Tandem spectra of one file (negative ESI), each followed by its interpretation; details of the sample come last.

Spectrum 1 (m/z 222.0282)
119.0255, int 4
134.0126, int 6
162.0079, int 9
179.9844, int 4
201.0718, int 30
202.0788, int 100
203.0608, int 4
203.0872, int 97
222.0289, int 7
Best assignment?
No confident match or formula. Observed at 0.9 min. CE 40.

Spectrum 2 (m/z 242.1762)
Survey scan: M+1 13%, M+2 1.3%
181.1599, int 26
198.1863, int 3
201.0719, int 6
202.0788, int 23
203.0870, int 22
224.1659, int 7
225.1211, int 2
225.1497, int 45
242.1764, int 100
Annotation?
Ion C13H24NO3-, likely [M-H]- of C13H25NO3; structure open. Likely class: Fatty Acyls. Confidence 0.99. Observed at 0.6 min. CE 40.
Chance of each structure for C13H25NO3 [M-H]-: 13-amino-13-oxotridecanoic acid, NC(=O)CCCCCCCCCCCC(=O)O (in silico) (18%) | none of these (82%)
Peak assignments: 242.1764 precursor | 225.1497 C13H21O3- | 224.1659 C13H22NO2- | 198.1863 C12H24NO- | 181.1599 C12H21O-

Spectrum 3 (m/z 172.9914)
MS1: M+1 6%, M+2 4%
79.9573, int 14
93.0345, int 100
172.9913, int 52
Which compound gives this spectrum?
[M-H]- of C6H6O4S: Phenylsulfate, O=S(=O)(O)Oc1ccccc1. Likely class: Organic sulfuric acids and derivatives. Confidence 0.91. Observed at 0.5 min. CE 40.
Chance of each structure for C6H6O4S [M-H]-: Phenylsulfate, O=S(=O)(O)Oc1ccccc1 (91%) | none of these (9%)
Peak assignments: 172.9913 precursor | 93.0345 C6H5O- (*Oc1ccccc1)

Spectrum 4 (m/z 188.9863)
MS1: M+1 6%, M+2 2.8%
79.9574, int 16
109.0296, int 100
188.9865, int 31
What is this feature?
Ion C6H5O5S-, likely [M-H]- of C6H6O5S; structure open. Confidence 1.00. Observed at 0.6 min. CE 40.
Chance of each structure for C6H6O5S [M-H]-: Pyrocatechol sulfate, O=S(=O)(O)Oc1ccccc1O (33%) | Quinol sulfate, O=S(=O)(O)Oc1ccc(O)cc1 (5%) | none of these (62%)
Peak assignments: 188.9865 precursor | 109.0296 C6H5O2-

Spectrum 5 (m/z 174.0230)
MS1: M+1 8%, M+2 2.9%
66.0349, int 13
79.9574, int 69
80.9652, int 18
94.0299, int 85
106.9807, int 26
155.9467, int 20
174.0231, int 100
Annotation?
The ion is C6H8NO3S-. Confidence 0.99. Observed at 0.7 min. CE 40.
Peak assignments: 174.0231 precursor | 106.9807 C2H3O3S- | 94.0299 C5H4NO- | 80.9652 HO3S- | 66.0349 C4H4N-

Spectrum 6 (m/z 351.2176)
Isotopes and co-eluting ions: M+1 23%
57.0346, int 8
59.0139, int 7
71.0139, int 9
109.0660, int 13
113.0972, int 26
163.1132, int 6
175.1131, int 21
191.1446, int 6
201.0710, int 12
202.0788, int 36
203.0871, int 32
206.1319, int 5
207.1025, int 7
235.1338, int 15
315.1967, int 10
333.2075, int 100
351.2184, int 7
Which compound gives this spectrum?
Ion C20H31O5-, likely [M-H]- of C20H32O5; structure open. Confidence 0.96. Observed at 0.5 min. CE 40.
Chance of each structure for C20H32O5 [M-H]-: 13,14-dihydro-15-keto Prostaglandin E2, CCCCCC(=O)CCC1C(O)CC(=O)C1CC=CCCCC(=O)O (22%) | none of these (78%)
Peak assignments: 351.2184 precursor | 333.2075 C20H29O4- | 315.1967 C20H27O3- | 235.1338 C14H19O3- | 207.1025 C12H15O3- | 191.1446 C13H19O- | 175.1131 C12H15O- | 163.1132 C11H15O- | 113.0972 C7H13O- | 109.0660 C7H9O- | 71.0139 C3H3O2- | 59.0139 C2H3O2- | 57.0346 C3H5O-

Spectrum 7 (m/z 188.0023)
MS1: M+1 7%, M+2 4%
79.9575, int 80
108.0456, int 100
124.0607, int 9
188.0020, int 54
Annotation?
Ion C6H6NO4S-, likely [M-H]- of C6H7NO4S; structure open. Confidence 0.91. Observed at 0.8 min. CE 40.
Chance of each structure for C6H7NO4S [M-H]-: Cc1ccc(OS(=O)(=O)O)cn1 (in silico) (12%) | 2-Aminophenyl sulfate, Nc1ccccc1OS(=O)(=O)O (8%) | 2-aminophenol-4-sulfonic acid, Nc1cc(S(=O)(=O)O)ccc1O (7%) | none of these (73%)
Peak assignments: 188.0020 precursor | 108.0456 C6H6NO-

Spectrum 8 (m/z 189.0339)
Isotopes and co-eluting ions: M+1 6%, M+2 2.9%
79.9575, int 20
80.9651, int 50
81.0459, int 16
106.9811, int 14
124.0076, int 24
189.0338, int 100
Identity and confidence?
The ion is C6H9N2O3S-. Confidence 1.00. Observed at 0.9 min. CE 40.
Peak assignments: 189.0338 precursor | 124.0076 C2H6NO3S- | 106.9811 C2H3O3S- | 81.0459 C4H5N2- | 80.9651 HO3S-

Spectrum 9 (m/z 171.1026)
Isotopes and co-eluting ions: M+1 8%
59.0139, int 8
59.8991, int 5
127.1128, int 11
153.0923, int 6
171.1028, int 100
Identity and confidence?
Ion C9H15O3-, likely [M-H]- of C9H16O3; structure open. Confidence 0.92. Observed at 0.7 min. CE 40.
Chance of each structure for C9H16O3 [M-H]-: FA 9:1+1O, O=CCCCCCCCC(=O)O (28%) | 8-oxo-nonanoic acid, CC(=O)CCCCCCC(=O)O (6%) | 7-methyl-8-oxooctanoic acid, CC(C=O)CCCCCC(=O)O (in silico) (3%) | none of these (63%)
Peak assignments: 171.1028 precursor | 153.0923 C9H13O2- | 127.1128 C8H15O- | 59.0139 C2H3O2-

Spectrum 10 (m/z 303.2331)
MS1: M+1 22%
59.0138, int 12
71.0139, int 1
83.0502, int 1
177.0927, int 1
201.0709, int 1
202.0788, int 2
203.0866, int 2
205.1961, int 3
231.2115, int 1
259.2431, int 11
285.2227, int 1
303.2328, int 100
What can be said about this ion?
Ion C20H31O2-, likely [M-H]- of C20H32O2; structure open. Likely class: Fatty Acyls. Confidence 0.96. Observed at 0.4 min. CE 40.
Peak assignments: 303.2328 precursor | 285.2227 C20H29O- | 259.2431 C19H31- | 231.2115 C17H27- | 205.1961 C15H25- | 177.0927 C11H13O2- | 83.0502 C5H7O- | 71.0139 C3H3O2- | 59.0138 C2H3O2-

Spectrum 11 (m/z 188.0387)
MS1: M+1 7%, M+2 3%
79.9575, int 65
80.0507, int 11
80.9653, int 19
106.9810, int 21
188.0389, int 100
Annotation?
Ion C7H10NO3S-, likely [M-H]- of C7H11NO3S; structure open. Confidence 0.99. Observed at 0.6 min. CE 40.
Chance of each structure for C7H11NO3S [M-H]-: O=S(=O)(O)CCN1C=CC=CC1 (23%) | none of these (77%)
Peak assignments: 188.0389 precursor | 106.9810 C2H3O3S- | 80.9653 HO3S- | 80.0507 C5H6N-

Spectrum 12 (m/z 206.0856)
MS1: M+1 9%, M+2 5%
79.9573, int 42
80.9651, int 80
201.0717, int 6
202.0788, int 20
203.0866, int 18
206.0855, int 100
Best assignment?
Ion C8H16NO3S-, likely [M-H]- of C8H17NO3S; structure open. Confidence 0.99. Observed at 0.5 min. CE 40.
Chance of each structure for C8H17NO3S [M-H]-: 1-(cyclohexylamino)ethanesulfonic acid, CC(NC1CCCCC1)S(=O)(=O)O (8%) | CHES, O=S(=O)(O)CCNC1CCCCC1 (6%) | none of these (86%)
Peak assignments: 206.0855 precursor | 80.9651 HO3S-

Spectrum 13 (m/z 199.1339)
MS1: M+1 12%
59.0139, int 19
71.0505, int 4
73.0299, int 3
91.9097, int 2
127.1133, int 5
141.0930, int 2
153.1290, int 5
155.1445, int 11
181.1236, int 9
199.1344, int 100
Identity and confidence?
The ion is C11H19O3-. Confidence 1.00. Observed at 0.5 min. CE 40.
Peak assignments: 199.1344 precursor | 181.1236 C11H17O2- | 155.1445 C10H19O- | 153.1290 C10H17O- | 141.0930 C8H13O2- | 127.1133 C8H15O- | 73.0299 C3H5O2- | 71.0505 C4H7O- | 59.0139 C2H3O2-

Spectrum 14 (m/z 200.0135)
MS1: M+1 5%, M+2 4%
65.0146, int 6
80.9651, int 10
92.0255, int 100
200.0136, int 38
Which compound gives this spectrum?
Ion C6H6N3O3S-, likely [M-H]- of C6H7N3O3S; structure open. Confidence 0.99. Observed at 0.7 min. CE 40.
Peak assignments: 200.0136 precursor | 92.0255 C4H2N3- | 80.9651 HO3S- | 65.0146 C3HN2-

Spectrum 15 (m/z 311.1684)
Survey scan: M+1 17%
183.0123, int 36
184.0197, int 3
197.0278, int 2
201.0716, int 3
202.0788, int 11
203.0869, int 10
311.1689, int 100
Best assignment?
Ion C17H27O3S-, likely [M-H]- of C17H28O3S; structure open. Likely class: Benzene and substituted derivatives. Confidence 0.97. Observed at 0.4 min. CE 40.
Chance of each structure for C17H28O3S [M-H]-: 4-undecan-3-ylbenzenesulfonic acid, CCCCCCCCC(CC)c1ccc(S(=O)(=O)O)cc1 (9%) | C11-LAS, CCCCCCC(CCCC)c1ccc(S(=O)(=O)O)cc1 (6%) | 4-undecan-2-ylbenzenesulfonic acid, CCCCCCCCCC(C)c1ccc(S(=O)(=O)O)cc1 (5%) | 4-undecan-6-ylbenzenesulfonic acid, CCCCCC(CCCCC)c1ccc(S(=O)(=O)O)cc1 (4%) | 4-undecan-4-ylbenzenesulfonic acid, CCCCCCCC(CCC)c1ccc(S(=O)(=O)O)cc1 (in silico) (3%) | none of these (73%)
Peak assignments: 311.1689 precursor | 197.0278 C9H9O3S- | 183.0123 C8H7O3S-

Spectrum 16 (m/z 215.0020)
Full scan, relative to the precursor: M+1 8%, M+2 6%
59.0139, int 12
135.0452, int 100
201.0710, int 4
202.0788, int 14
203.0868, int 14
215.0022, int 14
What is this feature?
Ion C8H7O5S-, likely [M-H]- of C8H8O5S; structure open. Confidence 0.98. Observed at 0.5 min. CE 40.
Chance of each structure for C8H8O5S [M-H]-: (5-ethenyl-2-hydroxyphenyl)oxidanesulfonic acid, C=Cc1ccc(O)c(OS(=O)(=O)O)c1 (17%) | none of these (83%)
Peak assignments: 215.0022 precursor | 135.0452 C8H7O2- | 59.0139 C2H3O2-

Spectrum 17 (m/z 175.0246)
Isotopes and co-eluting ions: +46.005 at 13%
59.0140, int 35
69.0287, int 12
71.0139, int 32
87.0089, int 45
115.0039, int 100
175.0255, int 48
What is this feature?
The ion is C6H7O6-. Likely class: Dihydrofurans. Confidence 1.00. Observed at 0.5 min. CE 30.
Peak assignments: 175.0255 precursor | 115.0039 C4H3O4- | 87.0089 C3H3O3- | 71.0139 C3H3O2- | 59.0140 C2H3O2-

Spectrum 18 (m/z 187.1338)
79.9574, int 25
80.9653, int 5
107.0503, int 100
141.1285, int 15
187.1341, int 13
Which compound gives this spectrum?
The ion is C10H19O3-. Confidence 0.99. Observed at 0.5 min. CE 40.
Peak assignments: 187.1341 precursor | 141.1285 C9H17O- | 107.0503 C7H7O-

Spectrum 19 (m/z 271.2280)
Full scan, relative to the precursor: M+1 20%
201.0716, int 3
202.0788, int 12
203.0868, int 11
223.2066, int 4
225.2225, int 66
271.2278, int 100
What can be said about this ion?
The ion is C16H31O3-. Likely class: Fatty Acyls. Confidence 1.00. Observed at 0.4 min. CE 40.
Peak assignments: 271.2278 precursor | 225.2225 C15H29O- | 223.2066 C15H27O-

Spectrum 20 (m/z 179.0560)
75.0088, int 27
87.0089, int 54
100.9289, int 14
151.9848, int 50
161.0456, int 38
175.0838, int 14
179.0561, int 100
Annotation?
The ion is C6H11O6-. Confidence 1.00. Observed at 1.0 min. CE 30.
Peak assignments: 179.0561 precursor | 161.0456 C6H9O5- | 87.0089 C3H3O3- | 75.0088 C2H3O3-

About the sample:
Mass spectrometer: Thermo Orbitrap Exploris 120
Run type: pooled QC
This injection: chromatography: HILIC; Premier ZHILIC column (2.1 × 100 mm, 1.7 μm); material: Colon
Study: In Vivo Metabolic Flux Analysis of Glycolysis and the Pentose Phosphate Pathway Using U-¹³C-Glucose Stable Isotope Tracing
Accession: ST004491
